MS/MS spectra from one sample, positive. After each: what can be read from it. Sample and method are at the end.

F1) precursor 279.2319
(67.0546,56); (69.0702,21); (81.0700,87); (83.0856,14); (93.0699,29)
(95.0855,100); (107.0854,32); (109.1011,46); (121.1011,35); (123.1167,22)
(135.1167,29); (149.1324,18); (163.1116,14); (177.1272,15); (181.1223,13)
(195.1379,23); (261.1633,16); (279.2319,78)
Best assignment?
Ion formula C18H31O2+; adduct and structure open. Class: Fatty Acyls. (p = 1.00). Retention 5.1 min.
Peaks: m/z 67.0546 C5H7+; m/z 69.0702 C5H9+; m/z 81.0700 C6H9+; m/z 83.0856 C6H11+; m/z 93.0699 C7H9+; m/z 95.0855 C7H11+; m/z 107.0854 C8H11+; m/z 109.1011 C8H13+; m/z 121.1011 C9H13+; m/z 123.1167 C9H15+; m/z 135.1167 C10H15+; m/z 149.1324 C11H17+; m/z 163.1116 C11H15O+; m/z 177.1272 C12H17O+; m/z 181.1223 C11H17O2+; m/z 195.1379 C12H19O2+; m/z 279.2319 C18H31O2+ (precursor)

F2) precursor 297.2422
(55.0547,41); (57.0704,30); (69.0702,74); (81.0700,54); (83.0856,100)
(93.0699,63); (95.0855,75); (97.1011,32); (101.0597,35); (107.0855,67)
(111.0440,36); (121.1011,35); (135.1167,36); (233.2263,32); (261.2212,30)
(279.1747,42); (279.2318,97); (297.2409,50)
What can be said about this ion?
Ion formula C18H33O3+; adduct and structure open. (p = 1.00). Retention 5.2 min.
Peaks: m/z 55.0547 C4H7+; m/z 57.0704 C4H9+; m/z 69.0702 C5H9+; m/z 81.0700 C6H9+; m/z 83.0856 C6H11+; m/z 93.0699 C7H9+; m/z 95.0855 C7H11+; m/z 97.1011 C7H13+; m/z 101.0597 C5H9O2+; m/z 107.0855 C8H11+; m/z 111.0440 C6H7O2+; m/z 121.1011 C9H13+; m/z 135.1167 C10H15+; m/z 233.2263 C17H29+; m/z 261.2212 C18H29O+; m/z 279.2318 C18H31O2+; m/z 297.2409 C18H33O3+ (precursor)

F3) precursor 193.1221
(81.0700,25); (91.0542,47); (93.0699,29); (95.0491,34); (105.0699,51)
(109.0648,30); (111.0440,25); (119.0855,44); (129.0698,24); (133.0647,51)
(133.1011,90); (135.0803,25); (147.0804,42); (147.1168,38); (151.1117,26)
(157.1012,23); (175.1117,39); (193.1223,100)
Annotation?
Ion formula C12H17O2+; adduct and structure open. (p = 1.00). Retention 5.2 min.
Peaks: m/z 81.0700 C6H9+; m/z 91.0542 C7H7+; m/z 93.0699 C7H9+; m/z 95.0491 C6H7O+; m/z 105.0699 C8H9+; m/z 109.0648 C7H9O+; m/z 111.0440 C6H7O2+; m/z 119.0855 C9H11+; m/z 129.0698 C10H9+; m/z 133.0647 C9H9O+; m/z 133.1011 C10H13+; m/z 135.0803 C9H11O+; m/z 147.0804 C10H11O+; m/z 147.1168 C11H15+; m/z 151.1117 C10H15O+; m/z 157.1012 C12H13+; m/z 175.1117 C12H15O+; m/z 193.1223 C12H17O2+ (precursor)

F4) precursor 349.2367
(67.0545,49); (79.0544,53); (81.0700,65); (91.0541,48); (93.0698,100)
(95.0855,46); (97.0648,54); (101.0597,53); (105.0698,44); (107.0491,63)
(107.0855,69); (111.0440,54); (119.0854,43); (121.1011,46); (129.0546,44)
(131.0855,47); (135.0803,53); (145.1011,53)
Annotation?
C21H33O4+; most likely C21H32O4 as [M+H]+. No structure assigned. (p = 0.75). Retention 5.2 min.
Peaks: m/z 67.0545 C5H7+; m/z 79.0544 C6H7+; m/z 81.0700 C6H9+; m/z 91.0541 C7H7+; m/z 93.0698 C7H9+; m/z 95.0855 C7H11+; m/z 97.0648 C6H9O+; m/z 101.0597 C5H9O2+; m/z 105.0698 C8H9+; m/z 107.0491 C7H7O+; m/z 107.0855 C8H11+; m/z 111.0440 C6H7O2+; m/z 119.0854 C9H11+; m/z 121.1011 C9H13+; m/z 129.0546 C6H9O3+; m/z 131.0855 C10H11+; m/z 135.0803 C9H11O+; m/z 145.1011 C11H13+

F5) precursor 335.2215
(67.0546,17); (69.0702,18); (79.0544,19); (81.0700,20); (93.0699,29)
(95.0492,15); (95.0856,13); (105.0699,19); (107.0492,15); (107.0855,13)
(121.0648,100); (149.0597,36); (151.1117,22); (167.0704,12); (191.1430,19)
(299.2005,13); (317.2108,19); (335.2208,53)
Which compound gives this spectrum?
Ion formula C20H31O4+; adduct and structure open. (p = 0.99). Retention 5.2 min.
Peaks: m/z 67.0546 C5H7+; m/z 69.0702 C5H9+; m/z 79.0544 C6H7+; m/z 81.0700 C6H9+; m/z 93.0699 C7H9+; m/z 95.0492 C6H7O+; m/z 95.0856 C7H11+; m/z 105.0699 C8H9+; m/z 107.0492 C7H7O+; m/z 107.0855 C8H11+; m/z 121.0648 C8H9O+; m/z 149.0597 C9H9O2+; m/z 151.1117 C10H15O+; m/z 167.0704 C9H11O3+; m/z 191.1430 C13H19O+; m/z 299.2005 C20H27O2+; m/z 317.2108 C20H29O3+; m/z 335.2208 C20H31O4+ (precursor)

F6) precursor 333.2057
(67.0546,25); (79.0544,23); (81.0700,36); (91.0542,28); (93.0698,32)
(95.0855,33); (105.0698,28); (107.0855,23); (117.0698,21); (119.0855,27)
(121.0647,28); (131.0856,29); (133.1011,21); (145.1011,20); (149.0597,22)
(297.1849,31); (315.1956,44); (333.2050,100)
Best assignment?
Ion formula C20H29O4+; adduct and structure open. (p = 1.00). Retention 5.2 min.
Chance of each structure for C20H30O5 [M+H-H2O]+: CCCCCC(O)C=CC1C2CC3OC(=CCCCC(=O)O)C1C3O2, p=26%; something else, p=74%
Peaks: m/z 67.0546 C5H7+; m/z 79.0544 C6H7+; m/z 81.0700 C6H9+; m/z 91.0542 C7H7+; m/z 93.0698 C7H9+; m/z 95.0855 C7H11+; m/z 105.0698 C8H9+; m/z 107.0855 C8H11+; m/z 117.0698 C9H9+; m/z 119.0855 C9H11+; m/z 121.0647 C8H9O+; m/z 131.0856 C10H11+; m/z 133.1011 C10H13+; m/z 145.1011 C11H13+; m/z 149.0597 C9H9O2+; m/z 297.1849 C20H25O2+; m/z 315.1956 C20H27O3+; m/z 333.2050 C20H29O4+ (precursor)

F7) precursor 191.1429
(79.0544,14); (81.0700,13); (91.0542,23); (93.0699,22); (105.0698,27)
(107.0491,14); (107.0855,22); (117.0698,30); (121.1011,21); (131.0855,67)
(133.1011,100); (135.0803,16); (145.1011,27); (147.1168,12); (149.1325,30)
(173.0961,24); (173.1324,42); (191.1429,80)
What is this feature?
Ion formula C13H19O+; adduct and structure open. (p = 1.00) Co-elutes with F5, which gives this ion as a fragment: possibly formed in the source. Retention 5.2 min.
Peaks: m/z 79.0544 C6H7+; m/z 81.0700 C6H9+; m/z 91.0542 C7H7+; m/z 93.0699 C7H9+; m/z 105.0698 C8H9+; m/z 107.0491 C7H7O+; m/z 107.0855 C8H11+; m/z 117.0698 C9H9+; m/z 121.1011 C9H13+; m/z 131.0855 C10H11+; m/z 133.1011 C10H13+; m/z 135.0803 C9H11O+; m/z 145.1011 C11H13+; m/z 147.1168 C11H15+; m/z 149.1325 C11H17+; m/z 173.1324 C13H17+; m/z 191.1429 C13H19O+ (precursor)

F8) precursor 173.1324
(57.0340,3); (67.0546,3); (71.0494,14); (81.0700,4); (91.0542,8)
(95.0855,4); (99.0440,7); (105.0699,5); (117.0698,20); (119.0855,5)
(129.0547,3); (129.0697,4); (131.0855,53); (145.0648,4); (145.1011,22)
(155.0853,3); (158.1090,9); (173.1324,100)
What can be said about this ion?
Ion formula C13H17+; adduct and structure open. (p = 0.99). Retention 5.2 min.
Chance of each structure for C13H18O [M+H-H2O]+: 10-tetracyclo[6.4.0.04,12.05,9]dodec-10-enylmethanol, OCC1=CC2C3CCC2C2CCC3C12, p=5%; 2,3,4,5,6,7,8,9-octahydro-1H-fluoren-9-ol, OC1C2=C(CCCC2)C2=C1CCCC2, p=5%; something else, p=90%
Peaks: m/z 67.0546 C5H7+; m/z 81.0700 C6H9+; m/z 91.0542 C7H7+; m/z 95.0855 C7H11+; m/z 105.0699 C8H9+; m/z 117.0698 C9H9+; m/z 119.0855 C9H11+; m/z 129.0697 C10H9+; m/z 131.0855 C10H11+; m/z 145.1011 C11H13+; m/z 158.1090 C12H14+•; m/z 173.1324 C13H17+ (precursor)

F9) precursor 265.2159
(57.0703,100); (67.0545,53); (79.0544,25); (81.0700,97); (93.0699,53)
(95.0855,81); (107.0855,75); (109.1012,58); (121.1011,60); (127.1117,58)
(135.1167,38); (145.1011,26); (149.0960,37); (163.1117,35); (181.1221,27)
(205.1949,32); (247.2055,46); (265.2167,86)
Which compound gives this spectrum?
Ion formula C17H29O2+; adduct and structure open. (p = 1.00). Retention 5.3 min.
Peaks: m/z 57.0703 C4H9+; m/z 67.0545 C5H7+; m/z 79.0544 C6H7+; m/z 81.0700 C6H9+; m/z 93.0699 C7H9+; m/z 95.0855 C7H11+; m/z 107.0855 C8H11+; m/z 109.1012 C8H13+; m/z 121.1011 C9H13+; m/z 127.1117 C8H15O+; m/z 135.1167 C10H15+; m/z 145.1011 C11H13+; m/z 149.0960 C10H13O+; m/z 163.1117 C11H15O+; m/z 181.1221 C11H17O2+; m/z 205.1949 C15H25+; m/z 247.2055 C17H27O+; m/z 265.2167 C17H29O2+ (precursor)

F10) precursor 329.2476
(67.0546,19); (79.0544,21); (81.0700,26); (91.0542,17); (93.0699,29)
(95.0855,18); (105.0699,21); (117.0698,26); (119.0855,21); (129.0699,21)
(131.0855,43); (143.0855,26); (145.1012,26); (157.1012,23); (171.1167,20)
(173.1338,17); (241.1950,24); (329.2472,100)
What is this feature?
Ion formula C22H33O2+; adduct and structure open. (p = 1.00). Retention 5.3 min.
Peaks: m/z 67.0546 C5H7+; m/z 79.0544 C6H7+; m/z 81.0700 C6H9+; m/z 91.0542 C7H7+; m/z 93.0699 C7H9+; m/z 95.0855 C7H11+; m/z 105.0699 C8H9+; m/z 117.0698 C9H9+; m/z 119.0855 C9H11+; m/z 129.0699 C10H9+; m/z 131.0855 C10H11+; m/z 143.0855 C11H11+; m/z 145.1012 C11H13+; m/z 157.1012 C12H13+; m/z 171.1167 C13H15+; m/z 241.1950 C18H25+; m/z 329.2472 C22H33O2+ (precursor)

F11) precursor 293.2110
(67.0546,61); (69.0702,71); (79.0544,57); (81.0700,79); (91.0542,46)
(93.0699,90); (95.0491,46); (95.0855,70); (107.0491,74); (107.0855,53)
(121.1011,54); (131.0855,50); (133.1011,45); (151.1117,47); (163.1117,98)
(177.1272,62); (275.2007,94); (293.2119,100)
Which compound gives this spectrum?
Ion formula C18H29O3+; adduct and structure open. (p = 0.99). Retention 5.3 min.
Peaks: m/z 67.0546 C5H7+; m/z 69.0702 C5H9+; m/z 79.0544 C6H7+; m/z 81.0700 C6H9+; m/z 91.0542 C7H7+; m/z 93.0699 C7H9+; m/z 95.0491 C6H7O+; m/z 95.0855 C7H11+; m/z 107.0491 C7H7O+; m/z 107.0855 C8H11+; m/z 121.1011 C9H13+; m/z 131.0855 C10H11+; m/z 133.1011 C10H13+; m/z 151.1117 C10H15O+; m/z 163.1117 C11H15O+; m/z 177.1272 C12H17O+; m/z 275.2007 C18H27O2+; m/z 293.2119 C18H29O3+ (precursor)

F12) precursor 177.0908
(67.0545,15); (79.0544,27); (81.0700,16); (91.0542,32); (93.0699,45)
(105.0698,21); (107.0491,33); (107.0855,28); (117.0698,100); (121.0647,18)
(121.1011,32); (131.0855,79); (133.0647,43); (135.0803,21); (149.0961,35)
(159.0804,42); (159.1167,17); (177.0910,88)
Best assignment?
Ion formula C11H13O2+; adduct and structure open. (p = 1.00). Retention 5.3 min.
Peaks: m/z 67.0545 C5H7+; m/z 79.0544 C6H7+; m/z 81.0700 C6H9+; m/z 91.0542 C7H7+; m/z 93.0699 C7H9+; m/z 105.0698 C8H9+; m/z 107.0491 C7H7O+; m/z 107.0855 C8H11+; m/z 117.0698 C9H9+; m/z 121.0647 C8H9O+; m/z 121.1011 C9H13+; m/z 131.0855 C10H11+; m/z 133.0647 C9H9O+; m/z 135.0803 C9H11O+; m/z 149.0961 C10H13O+; m/z 159.0804 C11H11O+; m/z 177.0910 C11H13O2+ (precursor)

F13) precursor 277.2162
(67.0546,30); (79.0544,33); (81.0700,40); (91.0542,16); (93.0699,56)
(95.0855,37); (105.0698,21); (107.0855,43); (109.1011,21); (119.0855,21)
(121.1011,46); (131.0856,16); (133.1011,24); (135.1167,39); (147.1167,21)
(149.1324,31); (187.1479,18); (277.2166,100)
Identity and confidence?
Ion formula C18H29O2+; adduct and structure open. (p = 1.00). Retention 5.3 min.
Peaks: m/z 67.0546 C5H7+; m/z 79.0544 C6H7+; m/z 81.0700 C6H9+; m/z 91.0542 C7H7+; m/z 93.0699 C7H9+; m/z 95.0855 C7H11+; m/z 105.0698 C8H9+; m/z 107.0855 C8H11+; m/z 109.1011 C8H13+; m/z 119.0855 C9H11+; m/z 121.1011 C9H13+; m/z 131.0856 C10H11+; m/z 133.1011 C10H13+; m/z 135.1167 C10H15+; m/z 147.1167 C11H15+; m/z 149.1324 C11H17+; m/z 187.1479 C14H19+; m/z 277.2166 C18H29O2+ (precursor)

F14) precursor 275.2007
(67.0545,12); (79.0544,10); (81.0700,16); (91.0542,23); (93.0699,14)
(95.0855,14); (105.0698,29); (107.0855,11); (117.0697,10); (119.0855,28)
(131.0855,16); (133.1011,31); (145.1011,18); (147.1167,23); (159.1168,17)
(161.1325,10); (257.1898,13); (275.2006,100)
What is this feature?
Ion formula C18H27O2+; adduct and structure open. Class: Fatty Acyls. (p = 1.00). Retention 5.3 min.
Peaks: m/z 67.0545 C5H7+; m/z 79.0544 C6H7+; m/z 81.0700 C6H9+; m/z 91.0542 C7H7+; m/z 93.0699 C7H9+; m/z 95.0855 C7H11+; m/z 105.0698 C8H9+; m/z 107.0855 C8H11+; m/z 117.0697 C9H9+; m/z 119.0855 C9H11+; m/z 131.0855 C10H11+; m/z 133.1011 C10H13+; m/z 145.1011 C11H13+; m/z 147.1167 C11H15+; m/z 159.1168 C12H15+; m/z 161.1325 C12H17+; m/z 257.1898 C18H25O+; m/z 275.2006 C18H27O2+ (precursor)

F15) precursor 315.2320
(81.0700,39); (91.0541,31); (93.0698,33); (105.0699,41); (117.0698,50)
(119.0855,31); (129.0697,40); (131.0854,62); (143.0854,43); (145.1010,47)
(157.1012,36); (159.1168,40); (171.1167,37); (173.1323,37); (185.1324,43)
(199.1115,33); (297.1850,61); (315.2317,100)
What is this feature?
Ion formula C21H31O2+; adduct and structure open. (p = 0.92). Retention 5.3 min.
Peaks: m/z 81.0700 C6H9+; m/z 91.0541 C7H7+; m/z 93.0698 C7H9+; m/z 105.0699 C8H9+; m/z 117.0698 C9H9+; m/z 119.0855 C9H11+; m/z 129.0697 C10H9+; m/z 131.0854 C10H11+; m/z 143.0854 C11H11+; m/z 145.1010 C11H13+; m/z 157.1012 C12H13+; m/z 159.1168 C12H15+; m/z 171.1167 C13H15+; m/z 173.1323 C13H17+; m/z 185.1324 C14H17+; m/z 199.1115 C14H15O+; m/z 315.2317 C21H31O2+ (precursor)

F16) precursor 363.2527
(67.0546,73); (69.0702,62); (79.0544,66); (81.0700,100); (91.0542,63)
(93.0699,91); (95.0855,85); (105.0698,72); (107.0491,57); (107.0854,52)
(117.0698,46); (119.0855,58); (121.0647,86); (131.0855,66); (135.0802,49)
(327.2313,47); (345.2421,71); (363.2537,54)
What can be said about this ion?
Ion formula C22H35O4+; adduct and structure open. (p = 1.00). Retention 5.4 min.
Peaks: m/z 67.0546 C5H7+; m/z 69.0702 C5H9+; m/z 79.0544 C6H7+; m/z 81.0700 C6H9+; m/z 91.0542 C7H7+; m/z 93.0699 C7H9+; m/z 95.0855 C7H11+; m/z 105.0698 C8H9+; m/z 107.0491 C7H7O+; m/z 107.0854 C8H11+; m/z 117.0698 C9H9+; m/z 119.0855 C9H11+; m/z 121.0647 C8H9O+; m/z 131.0855 C10H11+; m/z 135.0802 C9H11O+; m/z 327.2313 C22H31O2+; m/z 345.2421 C22H33O3+; m/z 363.2537 C22H35O4+ (precursor)

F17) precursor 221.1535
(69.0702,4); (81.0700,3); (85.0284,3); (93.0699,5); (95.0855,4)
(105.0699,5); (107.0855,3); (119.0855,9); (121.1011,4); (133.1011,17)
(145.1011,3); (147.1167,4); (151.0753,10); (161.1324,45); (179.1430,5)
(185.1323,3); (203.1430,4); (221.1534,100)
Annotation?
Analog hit: Walleminone | C=C1CC(O)C(O)C(C)C(=O)CC2C1CC2(C)C | [M+H-H2O]+ | delta -14.0157 | -CH2. That gives C14H21O2+. The link is tentative. Retention 5.4 min.
Peaks: m/z 69.0702 C5H9+; m/z 81.0700 C6H9+; m/z 93.0699 C7H9+; m/z 95.0855 C7H11+; m/z 105.0699 C8H9+; m/z 107.0855 C8H11+; m/z 119.0855 C9H11+; m/z 121.1011 C9H13+; m/z 133.1011 C10H13+; m/z 145.1011 C11H13+; m/z 147.1167 C11H15+; m/z 151.0753 C9H11O2+; m/z 161.1324 C12H17+; m/z 185.1323 C14H17+; m/z 203.1430 C14H19O+; m/z 221.1534 C14H21O2+ (precursor)

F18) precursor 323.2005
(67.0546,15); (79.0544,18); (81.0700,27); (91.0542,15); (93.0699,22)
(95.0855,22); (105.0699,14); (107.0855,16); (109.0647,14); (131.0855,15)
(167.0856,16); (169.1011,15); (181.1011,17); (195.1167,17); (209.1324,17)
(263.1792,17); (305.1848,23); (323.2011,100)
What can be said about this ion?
Ion formula C22H27O2+; adduct and structure open. (p = 0.99). Retention 5.5 min.
Peaks: m/z 67.0546 C5H7+; m/z 79.0544 C6H7+; m/z 81.0700 C6H9+; m/z 91.0542 C7H7+; m/z 93.0699 C7H9+; m/z 95.0855 C7H11+; m/z 105.0699 C8H9+; m/z 107.0855 C8H11+; m/z 109.0647 C7H9O+; m/z 131.0855 C10H11+; m/z 167.0856 C13H11+; m/z 169.1011 C13H13+; m/z 181.1011 C14H13+; m/z 195.1167 C15H15+; m/z 209.1324 C16H17+; m/z 263.1792 C20H23+; m/z 323.2011 C22H27O2+ (precursor)

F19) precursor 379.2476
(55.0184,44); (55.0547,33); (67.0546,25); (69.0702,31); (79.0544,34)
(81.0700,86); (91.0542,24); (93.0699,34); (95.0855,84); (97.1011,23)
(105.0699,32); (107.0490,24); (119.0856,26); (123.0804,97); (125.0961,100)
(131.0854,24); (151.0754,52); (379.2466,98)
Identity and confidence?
C22H35O5+; most likely C22H34O5 as [M+H]+. No structure assigned. (p = 0.73). Retention 5.5 min.
Peaks: m/z 55.0184 C3H3O+; m/z 55.0547 C4H7+; m/z 67.0546 C5H7+; m/z 69.0702 C5H9+; m/z 79.0544 C6H7+; m/z 81.0700 C6H9+; m/z 91.0542 C7H7+; m/z 93.0699 C7H9+; m/z 95.0855 C7H11+; m/z 97.1011 C7H13+; m/z 105.0699 C8H9+; m/z 107.0490 C7H7O+; m/z 119.0856 C9H11+; m/z 123.0804 C8H11O+; m/z 125.0961 C8H13O+; m/z 131.0854 C10H11+; m/z 151.0754 C9H11O2+; m/z 379.2466 C22H35O5+ (precursor)

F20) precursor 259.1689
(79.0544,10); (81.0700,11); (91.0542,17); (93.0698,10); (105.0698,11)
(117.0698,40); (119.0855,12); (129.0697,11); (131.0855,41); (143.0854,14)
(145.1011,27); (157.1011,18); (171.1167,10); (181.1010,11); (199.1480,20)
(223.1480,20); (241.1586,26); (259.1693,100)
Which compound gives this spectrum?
Ion formula C17H23O2+; adduct and structure open. (p = 1.00). Retention 5.5 min.
Peaks: m/z 79.0544 C6H7+; m/z 81.0700 C6H9+; m/z 91.0542 C7H7+; m/z 93.0698 C7H9+; m/z 105.0698 C8H9+; m/z 117.0698 C9H9+; m/z 119.0855 C9H11+; m/z 129.0697 C10H9+; m/z 131.0855 C10H11+; m/z 143.0854 C11H11+; m/z 145.1011 C11H13+; m/z 157.1011 C12H13+; m/z 171.1167 C13H15+; m/z 181.1010 C14H13+; m/z 199.1480 C15H19+; m/z 223.1480 C17H19+; m/z 241.1586 C17H21O+; m/z 259.1693 C17H23O2+ (precursor)

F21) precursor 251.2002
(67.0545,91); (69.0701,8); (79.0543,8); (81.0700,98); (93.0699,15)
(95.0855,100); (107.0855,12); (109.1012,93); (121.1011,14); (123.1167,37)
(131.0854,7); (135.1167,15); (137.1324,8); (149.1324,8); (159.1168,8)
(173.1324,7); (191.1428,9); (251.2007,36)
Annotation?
Ion formula C16H27O2+; adduct and structure open. Class: Fatty Acyls. (p = 1.00). Retention 5.6 min.
Peaks: m/z 67.0545 C5H7+; m/z 69.0701 C5H9+; m/z 79.0543 C6H7+; m/z 81.0700 C6H9+; m/z 93.0699 C7H9+; m/z 95.0855 C7H11+; m/z 107.0855 C8H11+; m/z 109.1012 C8H13+; m/z 121.1011 C9H13+; m/z 123.1167 C9H15+; m/z 131.0854 C10H11+; m/z 135.1167 C10H15+; m/z 137.1324 C10H17+; m/z 149.1324 C11H17+; m/z 173.1324 C13H17+; m/z 191.1428 C13H19O+; m/z 251.2007 C16H27O2+ (precursor)

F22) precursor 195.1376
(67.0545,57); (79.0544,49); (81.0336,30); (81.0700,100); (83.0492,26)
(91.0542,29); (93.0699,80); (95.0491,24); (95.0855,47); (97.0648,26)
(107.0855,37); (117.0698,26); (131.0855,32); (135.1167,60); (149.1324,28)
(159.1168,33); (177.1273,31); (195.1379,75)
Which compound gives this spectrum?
Ion formula C12H19O2+; adduct and structure open. (p = 1.00). Retention 5.7 min.
Peaks: m/z 67.0545 C5H7+; m/z 79.0544 C6H7+; m/z 81.0336 C5H5O+; m/z 81.0700 C6H9+; m/z 83.0492 C5H7O+; m/z 91.0542 C7H7+; m/z 93.0699 C7H9+; m/z 95.0491 C6H7O+; m/z 95.0855 C7H11+; m/z 97.0648 C6H9O+; m/z 107.0855 C8H11+; m/z 117.0698 C9H9+; m/z 131.0855 C10H11+; m/z 135.1167 C10H15+; m/z 149.1324 C11H17+; m/z 159.1168 C12H15+; m/z 177.1273 C12H17O+; m/z 195.1379 C12H19O2+ (precursor)

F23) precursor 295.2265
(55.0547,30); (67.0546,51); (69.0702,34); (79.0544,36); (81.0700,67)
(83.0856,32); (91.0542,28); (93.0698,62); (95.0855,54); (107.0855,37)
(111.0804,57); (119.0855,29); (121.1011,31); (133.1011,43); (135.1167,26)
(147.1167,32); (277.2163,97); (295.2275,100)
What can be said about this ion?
Ion formula C18H31O3+; adduct and structure open. (p = 1.00). Retention 5.7 min.
Peaks: m/z 55.0547 C4H7+; m/z 67.0546 C5H7+; m/z 69.0702 C5H9+; m/z 79.0544 C6H7+; m/z 81.0700 C6H9+; m/z 83.0856 C6H11+; m/z 91.0542 C7H7+; m/z 93.0698 C7H9+; m/z 95.0855 C7H11+; m/z 107.0855 C8H11+; m/z 111.0804 C7H11O+; m/z 119.0855 C9H11+; m/z 121.1011 C9H13+; m/z 133.1011 C10H13+; m/z 135.1167 C10H15+; m/z 147.1167 C11H15+; m/z 277.2163 C18H29O2+; m/z 295.2275 C18H31O3+ (precursor)

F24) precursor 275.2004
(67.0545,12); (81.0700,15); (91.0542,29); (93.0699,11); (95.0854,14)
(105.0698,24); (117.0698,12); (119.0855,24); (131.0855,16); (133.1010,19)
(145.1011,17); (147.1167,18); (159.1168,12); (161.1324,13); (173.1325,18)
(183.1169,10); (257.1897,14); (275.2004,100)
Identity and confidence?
Ion formula C18H27O2+; adduct and structure open. Class: Fatty Acyls. (p = 1.00). Retention 5.7 min.
Peaks: m/z 67.0545 C5H7+; m/z 81.0700 C6H9+; m/z 91.0542 C7H7+; m/z 93.0699 C7H9+; m/z 95.0854 C7H11+; m/z 105.0698 C8H9+; m/z 117.0698 C9H9+; m/z 119.0855 C9H11+; m/z 131.0855 C10H11+; m/z 133.1010 C10H13+; m/z 145.1011 C11H13+; m/z 147.1167 C11H15+; m/z 159.1168 C12H15+; m/z 161.1324 C12H17+; m/z 173.1325 C13H17+; m/z 257.1897 C18H25O+; m/z 275.2004 C18H27O2+ (precursor)

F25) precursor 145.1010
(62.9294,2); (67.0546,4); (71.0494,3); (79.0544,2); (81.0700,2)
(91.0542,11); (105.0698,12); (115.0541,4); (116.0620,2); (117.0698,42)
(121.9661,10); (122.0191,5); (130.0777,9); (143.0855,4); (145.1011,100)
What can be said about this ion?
Ion formula C11H13+; adduct and structure open. (p = 1.00). Retention 5.7 min.
Peaks: m/z 67.0546 C5H7+; m/z 91.0542 C7H7+; m/z 105.0698 C8H9+; m/z 115.0541 C9H7+; m/z 117.0698 C9H9+; m/z 130.0777 C10H10+•; m/z 145.1011 C11H13+ (precursor)

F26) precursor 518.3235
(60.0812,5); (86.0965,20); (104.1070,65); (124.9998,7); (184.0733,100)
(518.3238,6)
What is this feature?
Fragments are those of a lysophosphatidylcholine. Mass fits LPC 18:3, C26H48NO7P, as [M+H]+. The chain is known only by its carbons and double bonds. Retention 5.8 min.
Peaks: m/z 60.0812 C3H10N+; m/z 86.0965 C5H12N+; m/z 104.1070 C5H14NO+; m/z 124.9998 C2H6O4P+; m/z 184.0733 C5H15NO4P+; m/z 518.3238 C26H49NO7P+ (precursor)

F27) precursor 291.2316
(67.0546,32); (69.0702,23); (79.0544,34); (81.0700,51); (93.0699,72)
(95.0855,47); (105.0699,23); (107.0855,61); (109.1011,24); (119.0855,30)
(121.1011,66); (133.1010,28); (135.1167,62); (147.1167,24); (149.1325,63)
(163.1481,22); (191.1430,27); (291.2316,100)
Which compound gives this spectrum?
Ion formula C19H31O2+; adduct and structure open. Class: Fatty Acyls. (p = 1.00). Retention 5.8 min.
Peaks: m/z 67.0546 C5H7+; m/z 69.0702 C5H9+; m/z 79.0544 C6H7+; m/z 81.0700 C6H9+; m/z 93.0699 C7H9+; m/z 95.0855 C7H11+; m/z 105.0699 C8H9+; m/z 107.0855 C8H11+; m/z 109.1011 C8H13+; m/z 119.0855 C9H11+; m/z 121.1011 C9H13+; m/z 133.1010 C10H13+; m/z 135.1167 C10H15+; m/z 147.1167 C11H15+; m/z 149.1325 C11H17+; m/z 163.1481 C12H19+; m/z 191.1430 C13H19O+; m/z 291.2316 C19H31O2+ (precursor)

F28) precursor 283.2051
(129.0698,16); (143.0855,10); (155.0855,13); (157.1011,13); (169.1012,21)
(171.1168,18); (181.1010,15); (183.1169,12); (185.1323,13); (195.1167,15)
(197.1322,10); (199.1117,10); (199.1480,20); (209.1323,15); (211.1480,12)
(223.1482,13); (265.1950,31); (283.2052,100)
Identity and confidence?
Ion formula C20H27O+; adduct and structure open. (p = 1.00). Retention 5.8 min.
Peaks: m/z 129.0698 C10H9+; m/z 143.0855 C11H11+; m/z 155.0855 C12H11+; m/z 157.1011 C12H13+; m/z 169.1012 C13H13+; m/z 171.1168 C13H15+; m/z 181.1010 C14H13+; m/z 183.1169 C14H15+; m/z 185.1323 C14H17+; m/z 195.1167 C15H15+; m/z 197.1322 C15H17+; m/z 199.1117 C14H15O+; m/z 199.1480 C15H19+; m/z 209.1323 C16H17+; m/z 211.1480 C16H19+; m/z 223.1482 C17H19+; m/z 265.1950 C20H25+; m/z 283.2052 C20H27O+ (precursor)

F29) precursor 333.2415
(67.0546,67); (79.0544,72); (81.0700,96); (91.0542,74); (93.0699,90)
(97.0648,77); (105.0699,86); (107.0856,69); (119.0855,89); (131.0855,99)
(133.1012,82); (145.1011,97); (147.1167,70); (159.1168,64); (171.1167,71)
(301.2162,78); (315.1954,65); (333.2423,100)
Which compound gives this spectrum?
Ion formula C21H33O3+; adduct and structure open. (p = 1.00). Retention 5.8 min.
Peaks: m/z 67.0546 C5H7+; m/z 79.0544 C6H7+; m/z 81.0700 C6H9+; m/z 91.0542 C7H7+; m/z 93.0699 C7H9+; m/z 97.0648 C6H9O+; m/z 105.0699 C8H9+; m/z 107.0856 C8H11+; m/z 119.0855 C9H11+; m/z 131.0855 C10H11+; m/z 133.1012 C10H13+; m/z 145.1011 C11H13+; m/z 147.1167 C11H15+; m/z 159.1168 C12H15+; m/z 171.1167 C13H15+; m/z 301.2162 C20H29O2+; m/z 333.2423 C21H33O3+ (precursor)

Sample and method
Source given for the study: environmental samples
MS platform: Q Exactive
Study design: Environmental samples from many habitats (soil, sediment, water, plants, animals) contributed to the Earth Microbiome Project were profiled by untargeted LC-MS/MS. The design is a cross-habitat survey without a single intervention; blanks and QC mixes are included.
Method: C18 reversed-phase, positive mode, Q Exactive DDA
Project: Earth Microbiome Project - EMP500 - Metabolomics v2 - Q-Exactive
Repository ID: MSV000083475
